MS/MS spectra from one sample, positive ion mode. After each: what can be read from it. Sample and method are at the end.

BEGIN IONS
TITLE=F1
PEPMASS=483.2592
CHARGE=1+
79.0547 11 C6H7+
81.0702 21 C6H9+
85.0286 14 C4H5O2+
91.0392 9 C3H7O3+
91.0544 27 C7H7+
93.0700 11 C7H9+
95.0860 11 C7H11+
97.0286 10 C5H5O2+
105.0699 20 C8H9+
107.0855 11 C8H11+
117.0699 28 C9H9+
119.0854 26 C9H11+
129.0699 14 C10H9+
131.0857 68 C10H11+
133.1012 30 C10H13+
141.0701 15 C11H9+
143.0858 28 C11H11+
145.1014 98 C11H13+
147.1169 10 C11H15+
149.0964 15 C10H13O+
155.0856 17 C12H11+
157.1015 13 C12H13+
159.1174 19 C12H15+
169.1017 39 C13H13+
173.1331 10 C13H17+
183.1170 24 C14H15+
185.1326 21 C14H17+
187.1122 12 C13H15O+
187.1485 49 C14H19+
201.1639 30 C15H21+
211.1485 91 C16H19+
229.1591 100 C16H21O+
247.1687 17
303.1948 10
321.2065 94 C19H29O4+
447.3507 9
END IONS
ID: Composition C25H39O9+; not identified further. Estimated probability 0.98. tR 446 s.

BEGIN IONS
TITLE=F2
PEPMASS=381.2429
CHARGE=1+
81.0702 7 C6H9+
93.0701 6 C7H9+
95.0493 19 C6H7O+
95.0857 4 C7H11+
105.0701 9 C8H9+
107.0858 6 C8H11+
109.0650 7 C7H9O+
119.0858 10 C9H11+
121.1016 5 C9H13+
123.0806 7 C8H11O+
131.0857 8 C10H11+
133.1014 8 C10H13+
135.0805 6 C9H11O+
143.0856 6 C11H11+
145.1015 13 C11H13+
147.0807 11 C10H11O+
149.0961 5 C10H13O+
151.0757 13 C9H11O2+
157.1014 8 C12H13+
159.0806 5 C11H11O+
159.1173 7 C12H15+
161.0964 12 C11H13O+
165.0910 6 C10H13O2+
169.1012 5 C13H13+
171.1171 6 C13H15+
173.0964 29 C12H13O+
173.1322 4 C13H17+
183.1171 6 C14H15+
189.1277 5 C13H17O+
195.1181 4 C15H15+
199.1119 5 C14H15O+
201.1275 7 C14H17O+
203.1432 6 C14H19O+
207.1388 5 C13H19O2+
221.1547 5 C14H21O2+
381.2437 100 C25H33O3+ (precursor)
END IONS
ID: Composition C25H33O3+; not identified further. Estimated probability 0.96. tR 458 s.

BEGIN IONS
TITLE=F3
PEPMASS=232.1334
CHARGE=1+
79.0547 5 C6H7+
91.0545 5 C7H7+
95.0495 16 C6H7O+
105.0701 12 C8H9+
117.0700 6 C9H9+
120.0809 9 C8H10N+
121.0891 5
130.0781 4
131.0854 4 C10H11+
132.0810 15 C9H10N+
133.0887 10
143.0851 4
145.1013 23 C11H13+ (C3H5NO2 lost)
146.0959 17 C10H12N+ (C4H6O2 lost)
148.0757 4
150.0916 18 C9H12NO+ (C5H6O lost)
155.0860 5 C12H11+ (C2H7NO2 lost)
157.1006 4
158.0958 5 C11H12N+ (C3H6O2 lost)
171.1049 10
172.1114 29
172.9921 4
173.0964 11 C12H13O+ (C2H5NO lost)
176.0787 4
181.0894 4
182.0971 11 C13H12N+ (CH6O2 lost)
183.0808 4 C13H11O+ (CH7NO lost)
186.1279 100 C13H16N+ (CH2O2 lost)
196.1123 10 C14H14N+ (2 H2O lost)
197.1210 4
198.1282 39
199.1004 14 C13H13NO+•
200.1074 12 C13H14NO+ (CH4O lost)
214.1229 28 C14H16NO+ (H2O lost)
215.1308 24 C14H17NO+•
232.1349 34 C14H18NO2+ (precursor)
END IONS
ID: C14H18NO2+; most likely C14H17NO2 as [M+H]+. No structure assigned. Estimated probability 0.84. tR 459 s.

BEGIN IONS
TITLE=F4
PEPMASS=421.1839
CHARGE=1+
81.0703 7 C6H9+
83.0860 15 C6H11+
91.0545 6 C7H7+
93.0703 7 C7H9+
95.0492 16 C6H7O+
95.0859 9 C7H11+
97.0650 9 C6H9O+
107.0859 16 C8H11+
109.0650 6 C7H9O+
109.1012 6 C8H13+
111.0808 7 C7H11O+
121.1016 7 C9H13+
123.0806 8 C8H11O+
125.0598 17 C7H9O2+
125.0965 8 C8H13O+
135.0807 9 C9H11O+
149.0945 33 C8H14NaO+
151.0761 7 C9H11O2+
153.0537 6
153.0917 8 C9H13O2+
161.0960 6 C11H13O+
163.0760 7 C10H11O2+
183.0635 17 C7H12NaO4+
205.0486 7
207.0998 16 C10H16NaO3+
217.1233 6 C14H17O2+
261.1468 22 C14H22NaO3+
277.1416 17 C14H22NaO4+
285.1468 8 C16H22NaO3+
293.1353 7
301.1423 15 C16H22NaO4+
329.1367 70 C17H22NaO5+ (C3H8O3 lost)
333.2047 20 C18H30NaO4+ (C2O4 lost)
361.1631 96 C18H26NaO6+ (C2H4O2 lost)
361.2020 9
389.1566 100 C19H26NaO7+ (CH4O lost)
END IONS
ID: Composition C20H30NaO8+; not identified further. Estimated probability 0.91. tR 466 s.

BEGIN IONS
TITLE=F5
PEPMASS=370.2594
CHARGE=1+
79.0546 25 C6H7+
81.0701 27 C6H9+
91.0544 53 C7H7+
93.0701 49 C7H9+
95.0494 26 C6H7O+
95.0857 18 C7H11+
97.0649 14 C6H9O+
105.0701 39 C8H9+
107.0857 18 C8H11+
109.0650 16 C7H9O+
111.0806 42 C7H11O+
117.0701 26 C9H9+
119.0858 38 C9H11+
121.0650 12 C8H9O+
121.1016 16 C9H13+
129.0701 17 C10H9+
131.0858 25 C10H11+
133.1014 60 C10H13+
135.0806 12 C9H11O+
137.0600 24 C8H9O2+
139.0756 100 C8H11O2+
143.0859 27 C11H11+
145.1015 18 C11H13+
147.0808 14 C10H11O+
147.1171 30 C11H15+
157.0862 16 C8H13O3+
157.1015 16 C12H13+
159.1172 13 C12H15+
161.0964 45 C11H13O+
161.1327 20 C12H17+
171.1171 20 C13H15+
179.1070 22 C11H15O2+
189.1277 28 C13H17O+
229.1825 13
281.1904 12 C20H25O+ (H11NO4 lost)
299.2009 19 C20H27O2+ (H9NO3 lost)
END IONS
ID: Composition C20H36NO5+; not identified further. Estimated probability 1.00. tR 469 s.

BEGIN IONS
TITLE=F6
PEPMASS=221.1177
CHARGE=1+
79.0545 23 C6H7+
81.0337 12 C5H5O+
83.0494 3 C5H7O+
85.0650 8 C5H9O+
91.0544 26 C7H7+
93.0337 2 C6H5O+
93.0700 19 C7H9+
95.0493 8 C6H7O+
101.0598 3
105.0701 18 C8H9+
107.0493 25 C7H7O+
115.0543 5 C9H7+
117.0700 21 C9H9+
119.0495 2 C8H7O+
119.0857 26 C9H11+
121.0287 4
121.0650 11
123.0807 3 C8H11O+ (C5H6O2 lost)
128.0622 23
129.0700 100 C10H9+ (C3H8O3 lost)
131.0858 5 C10H11+ (C3H6O3 lost)
133.0650 8
133.1013 13 C10H13+ (C3H4O3 lost)
135.0807 2
143.0858 77 C11H11+ (C2H6O3 lost)
145.0650 13 C10H9O+ (C3H8O2 lost)
147.0806 70 C10H11O+ (C3H6O2 lost)
153.0701 3
161.0964 47 C11H13O+ (C2H4O2 lost)
163.0757 2
171.0807 36 C12H11O+ (CH6O2 lost)
179.1070 11
189.0913 29 C12H13O2+ (CH4O lost)
203.1068 6 C13H15O2+ (H2O lost)
203.1437 2
221.1177 15 C13H17O3+ (precursor)
END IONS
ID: Level 3: related to the [M+H]+ ion of Methyl jasmonate, CCC=CCC1C(=O)CCC1CC(=O)OC, with -H4 (-4.0313 Da). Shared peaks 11, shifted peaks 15. So [M+H]+ of C13H16O3. The link is tentative. tR 488 s.

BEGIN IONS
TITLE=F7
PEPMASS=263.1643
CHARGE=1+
79.0546 3 C6H7+
81.0702 4 C6H9+
83.0494 2 C5H7O+
93.0702 3 C7H9+
95.0492 3 C6H7O+
105.0698 4 C8H9+
107.0857 5 C8H11+
109.0649 3 C7H9O+
111.0443 3 C6H7O2+
119.0858 9 C9H11+
121.1014 6 C9H13+
123.0809 4 C8H11O+
125.0211 10
133.1013 7 C10H13+
135.0806 6 C9H11O+
143.0861 7 C11H11+
145.1011 4 C11H13+
147.0809 10 C10H11O+
151.0759 3 C9H11O2+
157.1017 5 C12H13+
159.1174 4 C12H15+
161.0956 15 C11H13O+
163.0757 3 C10H11O2+
175.1122 2 C12H15O+ (C4H8O2 lost)
177.0912 3 C11H13O2+ (C5H10O lost)
185.1332 5 C14H17+ (C2H6O3 lost)
187.1122 3 C13H15O+ (C3H8O2 lost)
189.0911 8 C12H13O2+ (C4H10O lost)
189.1274 2 C13H17O+ (C3H6O2 lost)
203.1071 3 C13H15O2+ (C3H8O lost)
203.1435 7 C14H19O+ (C2H4O2 lost)
207.1017 8 C12H15O3+ (C4H8 lost)
221.1174 4 C13H17O3+ (C3H6 lost)
227.1432 3 C16H19O+ (2 H2O lost)
245.1539 14 C16H21O2+ (H2O lost)
263.1643 100 C16H23O3+ (precursor)
END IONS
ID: Composition C16H23O3+; not identified further. Estimated probability 1.00. tR 493 s.

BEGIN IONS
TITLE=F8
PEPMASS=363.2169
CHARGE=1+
79.0546 19 C6H7+
83.0494 15 C5H7O+
91.0544 19 C7H7+
93.0701 24 C7H9+
101.0599 21 C5H9O2+
105.0702 29 C8H9+
107.0494 16 C7H7O+
107.0857 18 C8H11+
109.0651 15 C7H9O+
111.0441 18 C6H7O2+
117.0701 31 C9H9+
119.0858 34 C9H11+
129.0548 24 C6H9O3+
129.0697 15 C10H9+
131.0858 18 C10H11+
133.0647 16 C9H9O+
133.1015 20 C10H13+
135.0806 22 C9H11O+
137.0599 30 C8H9O2+
145.0650 23 C10H9O+
147.0807 26 C10H11O+
149.0965 16 C10H13O+
151.0757 24 C9H11O2+
161.0963 23 C11H13O+
163.0756 21 C10H11O2+
177.0551 34 C10H9O3+
187.1121 33 C13H15O+
201.1279 16 C14H17O+
203.1434 21 C14H19O+
261.1489 73 C16H21O3+
267.1744 27 C19H23O+ (C2H8O4 lost)
295.1689 25 C20H23O2+ (CH8O3 lost)
303.1588 47 C18H23O4+ (C3H8O lost)
313.1178 17
313.1780 19
363.2156 100 C21H31O5+ (precursor)
END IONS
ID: Composition C21H31O5+; not identified further. Estimated probability 1.00. tR 494 s.

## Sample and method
Organism or sample type: Pseudo-nitzschia delicatissima
Instrument: Q-Exactive
Extract: unfiltered
Material: culture dissolved organic matter
Dataset: Pseudonitzschia Metabolomes
Keywords: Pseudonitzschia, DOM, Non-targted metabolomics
